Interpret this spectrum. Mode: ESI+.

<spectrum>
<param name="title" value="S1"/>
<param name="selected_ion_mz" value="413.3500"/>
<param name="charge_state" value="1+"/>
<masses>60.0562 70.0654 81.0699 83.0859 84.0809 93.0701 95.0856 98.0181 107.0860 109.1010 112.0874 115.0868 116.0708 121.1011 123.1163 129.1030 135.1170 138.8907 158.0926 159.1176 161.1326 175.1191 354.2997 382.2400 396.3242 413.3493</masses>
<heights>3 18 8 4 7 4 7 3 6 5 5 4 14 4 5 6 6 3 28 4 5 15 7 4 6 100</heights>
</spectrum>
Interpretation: Level 3: C22H44N4O3 | [M+H]+ | C16:0 N-Acyl Arginine or isomer | CCCCCCCCCCCCCCCC(=O)NC(CCCNC(=N)N)C(=O)O Chain, branch and double-bond positions are not determined. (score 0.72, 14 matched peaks). Observed at 6.0 min.
Peak assignments: 413.3493: precursor; 396.3242: C22H42N3O3+; 354.2997: C21H40NO3+; 175.1191: C6H15N4O2+; 158.0926: C6H12N3O2+; 123.1163: C9H15+; 116.0708: C5H10NO2+; 115.0868: C5H11N2O+; 112.0874: C5H10N3+; 109.1010: C8H13+; 95.0856: C7H11+; 83.0859: C6H11+; 81.0699: C6H9+; 70.0654: C4H8N+

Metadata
Sample origin: Mus musculus
Acquired on: Q Exactive
Preparation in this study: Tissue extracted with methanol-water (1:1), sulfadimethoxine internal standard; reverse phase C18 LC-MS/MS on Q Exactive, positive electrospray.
Extract: methanol-water (1:1)
Material: jejunum
Method: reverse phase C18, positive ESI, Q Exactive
Title: ABX 3D Mouse Plates 1-16
